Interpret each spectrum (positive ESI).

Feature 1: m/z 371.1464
105.0682 9 C8H9+
107.0479 10 C7H7O+
128.0622 13
132.0593 9
161.0592 24 C10H9O2+
167.0695 100 C9H11O3+
175.0750 32 C11H11O2+
178.0827 8
185.0606 8 C12H9O2+
187.0737 30 C12H11O2+
189.0698 12 C15H9+
191.0694 11 C11H11O3+
199.0749 16 C13H11O2+
200.0742 12
202.0765 19
203.0860 11 C16H11+
218.0676 12
219.0779 11 C16H11O+
232.0885 9
233.0711 9
235.0746 20 C16H11O2+
249.0911 12 C17H13O2+
277.0865 12 C18H13O3+
281.1161 21 C18H17O3+
289.0840 16 C19H13O3+
293.1195 14
309.1095 44 C19H17O4+
310.1141 16
321.1102 27 C20H17O4+
322.1150 9
326.1119 12
338.1168 9
341.1375 74 C20H21O5+
342.1416 16
353.1368 21 C21H21O5+
369.2242 17
ID: Ion formula C21H23O6+; adduct and structure open. It comes off at 3.3 min.

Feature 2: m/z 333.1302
105.0325 12 C7H5O+
106.0396 7
120.0815 6
122.0355 22
123.0444 11 C7H7O2+
124.0500 6
129.0738 5
137.0581 100 C8H9O2+
138.0633 17
148.0784 6
149.0582 91 C9H9O2+
150.0623 15
151.0373 12 C8H7O3+
155.0710 6 C8H11O3+
157.0640 7 C11H9O+
161.0599 10 C10H9O2+
165.0673 7 C13H9+
167.0693 94 C9H11O3+
168.0751 9
171.0968 7
176.0789 5
185.0655 6
186.1191 5
193.0832 8 C11H13O3+
196.0573 6
214.0646 8
216.0881 6
224.0612 5
229.0514 5
257.1170 10 C16H17O3+
266.0656 7
267.1693 6
271.0975 12 C16H15O4+
283.0924 7 C17H15O4+
303.1191 16 C17H19O5+
331.2020 8
ID: Ion formula C18H21O6+; adduct and structure open. It comes off at 2.1 min.

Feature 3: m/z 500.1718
93.0378 2
106.0368 2
107.0876 2
108.0196 2
111.0428 2
120.0990 2
123.0451 2
125.0617 2
138.0343 2
140.0452 10
151.0381 6 C8H7O3+
153.0533 6 C8H9O3+
167.0686 4
171.0652 2
174.1611 2
181.0482 100 C9H9O4+
182.0521 13
199.0594 15 C9H11O5+
200.0611 2
231.0655 2
239.0868 2
255.0082 3
283.1494 3
298.6857 2
303.0918 2
316.0527 2
324.0696 3
325.0881 7 C15H17O8+
326.0873 4
327.0849 2
343.1015 24 C15H19O9+
344.0991 3
347.1139 3
351.0844 3
423.0926 3
432.0976 4
ID: Ion C22H30NO12+, likely [M+NH4]+ of C22H26O12; structure open. Likely class: Tannins. It comes off at 2.8 min.
Possible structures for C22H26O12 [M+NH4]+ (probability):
- 4-Hydroxy-2-methoxyphenol 1-O-(6-O-syringoyl)glucoside, COc1cc(O)ccc1OC1OC(COC(=O)c2cc(OC)c(O)c(OC)c2)C(O)C(O)C1O: 0.23
- COc1cc(OC2OC(COC(=O)c3cc(OC)c(O)c(OC)c3)C(O)C(O)C2O)ccc1O: 0.12
- not listed: 0.65

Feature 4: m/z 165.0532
91.0503 10
92.0585 7
95.0471 40 C6H7O+
105.0344 21 C7H5O+
106.0441 5
109.0627 13 C7H9O+
110.0675 6
118.0510 6
119.0477 45 C8H7O+
120.0540 12
121.0657 16 C8H9O+
121.0858 6
122.0679 8
123.0424 91 C7H7O2+
123.0914 6
124.0458 22
135.0576 7
136.0708 6
137.0616 9
137.0958 6
141.0274 7
147.0439 64 C9H7O2+
148.0472 15
149.0428 7
154.0452 10
155.0264 8
159.0876 7
162.0426 8
163.0730 43
163.1302 8
165.0542 100 precursor
ID: Ion formula C9H9O3+; adduct and structure open. It comes off at 0.4 min.

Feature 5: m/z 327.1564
103.0518 11 C8H7+
121.0643 7 C8H9O+
122.0357 11
127.0715 9
128.0583 6
131.0477 13 C9H7O+
133.0631 34 C9H9O+
134.0680 6
135.0784 7 C9H11O+
137.0586 100 C8H9O2+
138.0627 14
145.0664 12
151.0751 21 C9H11O2+
157.0719 6
163.0751 70 C10H11O2+
165.1247 8 C11H17O+
177.0870 12
185.1063 6
203.0757 9
207.0962 8
213.1079 6
245.0928 8 C18H13O+
263.1058 15 C18H15O2+
265.1100 8
275.1313 6
285.2729 7
286.2780 6
291.1937 8
292.2020 7
295.1325 50 C19H19O3+
295.1842 6
296.1332 20
309.1705 6
325.1619 8
325.1989 41
327.1608 30 precursor
ID: Ion formula C20H23O4+; adduct and structure open. May be an in-source fragment. It comes off at 3.2 min.

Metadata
Source: Homo sapiens
Mass spectrometer: maXis
Preparation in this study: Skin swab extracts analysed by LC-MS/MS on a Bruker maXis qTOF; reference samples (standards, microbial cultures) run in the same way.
Sample metadata: material: skin swab
Project: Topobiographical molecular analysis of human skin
